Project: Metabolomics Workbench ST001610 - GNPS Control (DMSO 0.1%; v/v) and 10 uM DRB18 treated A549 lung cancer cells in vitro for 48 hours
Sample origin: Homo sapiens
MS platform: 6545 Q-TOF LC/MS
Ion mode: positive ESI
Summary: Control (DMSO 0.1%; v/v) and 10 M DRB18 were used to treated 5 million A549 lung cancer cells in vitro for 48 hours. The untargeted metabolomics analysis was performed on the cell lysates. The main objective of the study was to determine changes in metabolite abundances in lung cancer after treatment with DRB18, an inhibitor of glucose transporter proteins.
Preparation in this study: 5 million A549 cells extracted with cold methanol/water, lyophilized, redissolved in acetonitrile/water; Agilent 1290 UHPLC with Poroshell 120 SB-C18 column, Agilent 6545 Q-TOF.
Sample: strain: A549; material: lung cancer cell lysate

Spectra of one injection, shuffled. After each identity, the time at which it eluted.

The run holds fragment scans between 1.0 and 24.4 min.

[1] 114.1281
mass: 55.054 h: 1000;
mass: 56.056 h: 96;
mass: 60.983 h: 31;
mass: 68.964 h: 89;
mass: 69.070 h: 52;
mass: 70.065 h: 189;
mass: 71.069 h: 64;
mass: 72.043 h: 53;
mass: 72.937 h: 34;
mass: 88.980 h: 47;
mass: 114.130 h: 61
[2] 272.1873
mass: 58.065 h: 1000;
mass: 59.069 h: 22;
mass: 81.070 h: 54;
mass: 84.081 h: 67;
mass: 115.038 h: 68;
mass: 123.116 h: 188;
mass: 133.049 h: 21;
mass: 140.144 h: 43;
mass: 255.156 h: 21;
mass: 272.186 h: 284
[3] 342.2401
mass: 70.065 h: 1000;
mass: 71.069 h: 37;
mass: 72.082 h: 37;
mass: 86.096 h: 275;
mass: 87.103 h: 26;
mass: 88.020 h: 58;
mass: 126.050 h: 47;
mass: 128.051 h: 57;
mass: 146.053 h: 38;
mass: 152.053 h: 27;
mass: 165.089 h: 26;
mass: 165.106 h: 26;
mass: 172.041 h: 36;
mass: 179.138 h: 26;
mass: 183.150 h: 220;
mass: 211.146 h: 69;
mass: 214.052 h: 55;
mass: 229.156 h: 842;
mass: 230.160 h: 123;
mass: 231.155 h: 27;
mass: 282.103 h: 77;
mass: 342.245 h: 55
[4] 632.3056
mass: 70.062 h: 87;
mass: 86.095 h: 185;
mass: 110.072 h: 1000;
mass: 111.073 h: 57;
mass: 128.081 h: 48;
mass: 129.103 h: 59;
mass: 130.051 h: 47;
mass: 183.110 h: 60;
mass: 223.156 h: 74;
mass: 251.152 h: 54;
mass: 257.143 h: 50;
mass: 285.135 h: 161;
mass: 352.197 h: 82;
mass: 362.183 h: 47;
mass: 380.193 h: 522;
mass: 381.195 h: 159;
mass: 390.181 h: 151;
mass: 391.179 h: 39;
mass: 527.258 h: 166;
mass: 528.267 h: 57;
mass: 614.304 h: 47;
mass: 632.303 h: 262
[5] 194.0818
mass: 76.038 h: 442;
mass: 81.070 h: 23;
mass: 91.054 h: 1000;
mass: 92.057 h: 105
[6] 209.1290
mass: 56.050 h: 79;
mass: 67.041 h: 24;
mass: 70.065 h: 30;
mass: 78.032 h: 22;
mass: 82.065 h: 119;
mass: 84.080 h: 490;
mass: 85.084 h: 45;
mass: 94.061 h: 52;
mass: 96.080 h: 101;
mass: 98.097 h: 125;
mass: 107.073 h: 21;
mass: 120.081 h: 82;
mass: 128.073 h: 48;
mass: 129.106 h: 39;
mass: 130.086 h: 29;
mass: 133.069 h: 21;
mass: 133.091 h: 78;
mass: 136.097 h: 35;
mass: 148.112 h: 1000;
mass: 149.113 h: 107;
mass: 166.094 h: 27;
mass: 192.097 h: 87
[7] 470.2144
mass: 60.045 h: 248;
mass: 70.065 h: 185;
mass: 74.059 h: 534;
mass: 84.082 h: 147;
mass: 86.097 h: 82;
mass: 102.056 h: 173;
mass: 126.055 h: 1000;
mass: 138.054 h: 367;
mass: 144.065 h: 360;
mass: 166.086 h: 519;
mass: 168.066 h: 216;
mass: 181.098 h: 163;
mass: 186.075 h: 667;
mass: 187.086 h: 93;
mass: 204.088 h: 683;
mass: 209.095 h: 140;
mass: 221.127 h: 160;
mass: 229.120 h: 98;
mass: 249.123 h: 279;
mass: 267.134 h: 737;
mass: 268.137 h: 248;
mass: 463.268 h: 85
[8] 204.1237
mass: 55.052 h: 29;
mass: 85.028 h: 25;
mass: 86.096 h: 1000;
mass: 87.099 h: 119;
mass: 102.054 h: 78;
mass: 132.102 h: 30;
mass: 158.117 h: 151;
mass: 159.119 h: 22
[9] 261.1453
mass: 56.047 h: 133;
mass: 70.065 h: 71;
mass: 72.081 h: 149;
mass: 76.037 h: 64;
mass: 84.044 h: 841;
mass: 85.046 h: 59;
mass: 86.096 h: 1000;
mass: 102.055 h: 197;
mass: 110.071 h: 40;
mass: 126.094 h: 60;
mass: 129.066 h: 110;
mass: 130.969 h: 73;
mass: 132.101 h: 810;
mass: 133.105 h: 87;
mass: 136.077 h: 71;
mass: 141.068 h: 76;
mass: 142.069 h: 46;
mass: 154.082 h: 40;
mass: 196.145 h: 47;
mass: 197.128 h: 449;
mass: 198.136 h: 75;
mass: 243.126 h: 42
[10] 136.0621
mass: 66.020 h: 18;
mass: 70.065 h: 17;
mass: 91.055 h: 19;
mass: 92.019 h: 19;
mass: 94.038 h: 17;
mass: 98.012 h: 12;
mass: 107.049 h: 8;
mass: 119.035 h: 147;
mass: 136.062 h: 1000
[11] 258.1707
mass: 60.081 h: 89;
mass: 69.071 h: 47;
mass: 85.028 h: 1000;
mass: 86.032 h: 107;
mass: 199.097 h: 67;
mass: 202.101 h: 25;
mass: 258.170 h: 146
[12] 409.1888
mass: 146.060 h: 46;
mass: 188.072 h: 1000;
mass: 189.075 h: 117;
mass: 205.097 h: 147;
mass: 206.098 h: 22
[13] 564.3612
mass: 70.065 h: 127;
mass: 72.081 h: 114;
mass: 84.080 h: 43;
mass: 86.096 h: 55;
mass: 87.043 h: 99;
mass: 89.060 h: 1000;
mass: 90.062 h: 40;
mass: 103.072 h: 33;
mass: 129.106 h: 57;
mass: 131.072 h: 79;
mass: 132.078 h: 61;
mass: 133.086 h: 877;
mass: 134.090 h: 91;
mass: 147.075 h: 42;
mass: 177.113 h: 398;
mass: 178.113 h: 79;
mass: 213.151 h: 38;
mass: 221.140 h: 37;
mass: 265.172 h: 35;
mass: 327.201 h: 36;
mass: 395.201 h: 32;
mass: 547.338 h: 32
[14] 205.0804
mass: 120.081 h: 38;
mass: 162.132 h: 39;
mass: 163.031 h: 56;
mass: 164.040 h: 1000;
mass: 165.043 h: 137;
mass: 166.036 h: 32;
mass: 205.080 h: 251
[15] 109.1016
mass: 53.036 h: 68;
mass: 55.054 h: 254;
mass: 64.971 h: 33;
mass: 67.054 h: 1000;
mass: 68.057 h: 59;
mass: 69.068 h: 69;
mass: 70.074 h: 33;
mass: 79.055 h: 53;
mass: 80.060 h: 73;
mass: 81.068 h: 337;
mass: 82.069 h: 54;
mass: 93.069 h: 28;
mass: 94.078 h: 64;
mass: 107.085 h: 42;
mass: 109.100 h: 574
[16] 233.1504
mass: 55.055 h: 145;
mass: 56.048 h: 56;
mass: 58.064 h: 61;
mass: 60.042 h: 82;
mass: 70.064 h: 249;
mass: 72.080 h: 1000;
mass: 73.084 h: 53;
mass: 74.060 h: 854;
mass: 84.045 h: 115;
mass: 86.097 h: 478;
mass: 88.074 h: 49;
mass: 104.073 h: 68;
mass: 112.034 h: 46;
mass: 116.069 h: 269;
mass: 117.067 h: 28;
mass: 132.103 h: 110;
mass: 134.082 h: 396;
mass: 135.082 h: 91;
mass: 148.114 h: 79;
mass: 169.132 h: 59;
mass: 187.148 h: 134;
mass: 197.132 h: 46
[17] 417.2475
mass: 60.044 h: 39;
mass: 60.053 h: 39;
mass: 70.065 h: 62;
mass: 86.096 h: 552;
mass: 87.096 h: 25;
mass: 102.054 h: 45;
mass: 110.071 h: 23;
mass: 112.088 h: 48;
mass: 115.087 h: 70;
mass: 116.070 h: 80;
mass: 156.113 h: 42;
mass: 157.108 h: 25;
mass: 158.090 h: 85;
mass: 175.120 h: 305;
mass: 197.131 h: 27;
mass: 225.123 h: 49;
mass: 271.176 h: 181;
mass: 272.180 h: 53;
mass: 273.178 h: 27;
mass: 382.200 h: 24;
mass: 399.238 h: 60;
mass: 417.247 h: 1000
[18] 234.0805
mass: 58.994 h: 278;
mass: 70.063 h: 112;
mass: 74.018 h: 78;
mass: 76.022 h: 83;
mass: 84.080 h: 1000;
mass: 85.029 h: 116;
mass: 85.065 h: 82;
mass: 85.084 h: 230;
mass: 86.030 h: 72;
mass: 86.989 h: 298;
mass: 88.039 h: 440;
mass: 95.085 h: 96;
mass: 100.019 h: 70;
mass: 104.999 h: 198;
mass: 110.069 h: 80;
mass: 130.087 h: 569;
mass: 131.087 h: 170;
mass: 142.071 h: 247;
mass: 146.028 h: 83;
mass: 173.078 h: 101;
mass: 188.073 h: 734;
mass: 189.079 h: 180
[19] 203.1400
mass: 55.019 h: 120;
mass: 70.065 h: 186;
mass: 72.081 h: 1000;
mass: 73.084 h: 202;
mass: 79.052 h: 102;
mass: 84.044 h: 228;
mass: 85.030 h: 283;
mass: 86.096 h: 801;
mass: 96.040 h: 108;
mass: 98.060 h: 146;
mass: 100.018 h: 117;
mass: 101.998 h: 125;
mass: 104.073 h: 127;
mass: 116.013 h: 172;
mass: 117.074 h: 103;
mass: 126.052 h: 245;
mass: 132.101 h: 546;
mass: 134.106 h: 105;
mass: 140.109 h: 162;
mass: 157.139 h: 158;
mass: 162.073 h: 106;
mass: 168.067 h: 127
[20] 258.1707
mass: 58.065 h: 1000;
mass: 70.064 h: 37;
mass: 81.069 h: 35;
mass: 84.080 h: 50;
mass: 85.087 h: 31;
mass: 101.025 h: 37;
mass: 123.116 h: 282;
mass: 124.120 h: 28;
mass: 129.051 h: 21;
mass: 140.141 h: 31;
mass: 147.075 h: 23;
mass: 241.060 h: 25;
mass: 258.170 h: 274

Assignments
1 (114.1281): Ion formula C7H16N+; adduct and structure open. May be an in-source fragment. Observed at 8.5 min.
Annotated peaks: 70.065: C4H8N+ (loss of C3H8); 69.070: C5H9+ (loss of C2H7N); 55.054: C4H7+ (loss of C3H9N)
2 (272.1873): Ion C14H26NO4+, likely [M+H]+ of C14H25NO4; structure open. Observed at 8.4 min.
Structure candidates for C14H25NO4 [M+H]+, most likely first: COC(=O)CCC(=O)OC1CC(C)(C)NC(C)(C)C1: 25%; CC1(C)CC(OC(=O)CCCC(=O)O)CC(C)(C)N1: 23%; CC(CC(=O)OC1CC(C)(C)NC(C)(C)C1)C(=O)O: 4%; none of these: 48%
Annotated peaks: 272.186: C14H26NO4+ precursor; 140.144: C9H18N+; 123.116: C9H15+; 115.038: C5H7O3+; 84.081: C5H10N+; 81.070: C6H9+; 58.065: C3H8N+
3 (342.2401): C17H31N3O4, seen as [M+H]+. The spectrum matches diprotin A, CCC(C)C(N)C(=O)N1CCCC1C(=O)NC(C(=O)O)C(C)CC (MSI level 2). Regioisomers cannot be ruled out by MS2. Observed at 9.3 min.
Annotated peaks: 229.156: C11H21N2O3+; 183.150: C10H19N2O+; 86.096: C5H12N+; 72.082: C4H10N+; 70.065: C4H8N+
4 (632.3056): Ion C29H42N7O9+, likely [M+H]+ of C29H41N7O9; structure open. Observed at 9.2 min.
Annotated peaks: 632.303: C29H42N7O9+ precursor; 390.181: C23H24N3O3+; 362.183: C17H24N5O4+; 223.156: C11H19N4O+; 129.103: C6H13N2O+; 128.081: C5H10N3O+; 110.072: C5H8N3+; 86.095: C5H12N+
5 (194.0818): C10H11NO3, seen as [M+H]+; assigned to Phenylacetylglycine, O=C(O)CNC(=O)Cc1ccccc1. Observed at 8.9 min.
Structure candidates for C10H11NO3 [M+H]+, most likely first: Phenylacetylglycine, O=C(O)CNC(=O)Cc1ccccc1: 91%; none of these: 9%
Annotated peaks: 91.054: C7H7+ benzyl/tropylium; 76.038: C2H6NO2+
6 (209.1290): Ion formula C11H17N2O2+; adduct and structure open. Observed at 6.9 min.
Annotated peaks: 148.112: C10H14N+ (loss of CH3NO2); 120.081: C8H10N+ (loss of C3H7NO2); 98.097: C6H12N+; 96.080: C6H10N+; 84.080: C5H10N+; 82.065: C5H8N+; 56.050: C3H6N+
7 (470.2144): Ion C21H32N3O9+, likely [M+H]+ of C21H31N3O9; structure open. Observed at 7.4 min.
Structure candidates for C21H31N3O9 [M+H]+, most likely first: CC(=O)NC1C(OC(C)C(N)C(=O)NC(Cc2ccccc2)C(=O)O)OC(CO)C(O)C1O (in silico): 22%; none of these: 78%
Annotated peaks: 267.134: C13H19N2O4+; 249.123: C13H17N2O3+; 221.127: C12H17N2O2+; 209.095: C15H13O+; 204.088: C11H12N2O2+•; 187.086: C11H11N2O+; 186.075: C8H12NO4+; 181.098: C9H13N2O2+; 168.066: C8H10NO3+; 166.086: C9H12NO2+; 144.065: C6H10NO3+; 138.054: C7H8NO2+; 126.055: C6H8NO2+; 102.056: C4H8NO2+; 86.097: C5H12N+; 74.059: C3H8NO+; 70.065: C4H8N+; 60.045: C2H6NO+
8 (204.1237): Ion formula C9H18NO4+; adduct and structure open. Likely class: Carboxylic acids and derivatives. Observed at 9.4 min.
Annotated peaks: 158.117: C8H16NO2+ (loss of CH2O2); 102.054: C4H8NO2+; 86.096: C5H12N+
9 (261.1453): Ion C11H21N2O5+, likely [M+H]+ of C11H20N2O5; structure open. Observed at 6.6 min.
Structure candidates for C11H20N2O5 [M+H]+, most likely first: Glu-Leu, CC(C)CC(NC(=O)C(N)CCC(=O)O)C(=O)O: 50%; glutamylisoleucine, CCC(C)C(NC(=O)C(N)CCC(=O)O)C(=O)O: 4%; none of these: 46%
Annotated peaks: 197.128: C10H17N2O2+ (loss of CH2O2 + H2O); 132.101: C6H14NO2+; 129.066: C5H9N2O2+; 102.055: C4H8NO2+; 86.096: C5H12N+; 84.044: C4H6NO+; 72.081: C4H10N+; 70.065: C4H8N+
10 (136.0621): Ion formula C5H6N5+; adduct and structure open. Observed at 7.3 min.
Annotated peaks: 136.062: C5H6N5+ precursor; 119.035: C5H3N4+ (loss of NH3)
11 (258.1707): Lipid: CAR 6:1 (C13H23NO4, [M+H]+). Double-bond position and branching are not determined. Observed at 8.7 min.
Annotated peaks: 258.170: C13H24NO4+ precursor; 199.097: C10H15O4+ (loss of C3H9N); 85.028: C4H5O2+; 60.081: C3H10N+
12 (409.1888): Ion formula C22H25N4O4+; adduct and structure open. Likely class: Indoles and derivatives. Observed at 7.2 min.
Structure candidates for C11H12N2O2 [2M+H]+, most likely first: Tryptophan, NC(Cc1c[nH]c2ccccc12)C(=O)O: 30%; none of these: 70%
Annotated peaks: 205.097: C11H13N2O2+; 188.072: C11H10NO2+; 146.060: C9H8NO+
13 (564.3612): Ion formula C24H54NO13+; adduct and structure open. Observed at 9.4 min.
Annotated peaks: 177.113: C8H17O4+; 133.086: C6H13O3+; 89.060: C4H9O2+; 87.043: C4H7O2+
14 (205.0804): Ion C11H13N2S+, likely [M+H]+ of C11H12N2S; structure open. Observed at 9.8 min.
Annotated peaks: 205.080: C11H13N2S+ precursor; 164.040: C8H8N2S+•
15 (109.1016): Ion formula C8H13+; adduct and structure open. Observed at 9.9 min.
Annotated peaks: 109.100: C8H13+ precursor; 79.055: C6H7+ (loss of C2H6); 67.054: C5H7+ (loss of C3H6); 55.054: C4H7+ (loss of C4H6)
16 (233.1504): Ion C10H21N2O4+, likely [M+H]+ of C10H20N2O4; structure open. Likely class: Carboxylic acids and derivatives. Observed at 6.1 min.
Structure candidates for C10H20N2O4 [M+H]+, most likely first: Thr-Ile, CCC(C)C(NC(=O)C(N)C(C)O)C(=O)O: 30%; Threonylleucine, CC(C)CC(NC(=O)C(N)C(C)O)C(=O)O: 7%; none of these: 63%
Annotated peaks: 134.082: C5H12NO3+ (loss of C5H9NO); 132.103: C6H14NO2+; 86.097: C5H12N+; 84.045: C4H6NO+; 74.060: C3H8NO+; 72.080: C4H10N+; 70.064: C4H8N+; 55.055: C4H7+
17 (417.2475): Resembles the [M+H]+ spectrum of isoleucylarginine (CCC(C)C(N)C(=O)NC(CCCN=C(N)N)C(=O)O, m/z 288.2030); the precursor differs by +C5H7NO3. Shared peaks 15, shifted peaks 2. Formula C17H32N6O6, [M+H]+. The formula is firmer than the structure. Observed at 6.9 min.
Annotated peaks: 417.247: C17H33N6O6+ precursor; 271.176: C12H23N4O3+; 157.108: C6H13N4O+; 156.113: C7H14N3O+; 116.070: C5H10NO2+; 115.087: C5H11N2O+; 86.096: C5H12N+; 70.065: C4H8N+
18 (234.0805): Ion C9H16NO4S+, likely [M+H]+ of C9H15NO4S; structure open. Observed at 6.7 min.
Structure candidates for C9H15NO4S [M+H]+, most likely first: CC(C)CC1(C(=O)O)NC(C(=O)O)CS1 (in silico): 16%; none of these: 84%
Annotated peaks: 188.073: C8H14NO2S+ (loss of CH2O2); 146.028: C5H8NO2S+ (loss of C4H8O2); 130.087: C6H12NO2+; 95.085: C7H11+; 88.039: C3H6NO2+; 86.989: C3H3OS+; 85.065: C5H9O+; 84.080: C5H10N+; 76.022: C2H6NS+; 58.994: C2H3S+
19 (203.1400): Ion C9H19N2O3+, likely [M+H]+ of C9H18N2O3; structure open. Likely class: Carboxylic acids and derivatives. Observed at 6.3 min.
Structure candidates for C9H18N2O3 [M+H]+, most likely first: Ala-Ile, CCC(C)C(NC(=O)C(C)N)C(=O)O: 24%; Ala-Leu, CC(C)CC(NC(=O)C(C)N)C(=O)O: 6%; 2-(3-aminopropanoylamino)-3-methylpentanoic acid, CCC(C)C(NC(=O)CCN)C(=O)O: 3%; none of these: 67%
Annotated peaks: 132.101: C6H14NO2+ (loss of C3H5NO); 98.060: C5H8NO+; 86.096: C5H12N+; 84.044: C4H6NO+; 72.081: C4H10N+; 70.065: C4H8N+; 55.019: C3H3O+
20 (258.1707): Ion formula C13H24NO4+; adduct and structure open. This ion alone may not settle the call. Observed at 7.1 min.
Annotated peaks: 258.170: C13H24NO4+ precursor; 123.116: C9H15+; 84.080: C5H10N+; 58.065: C3H8N+
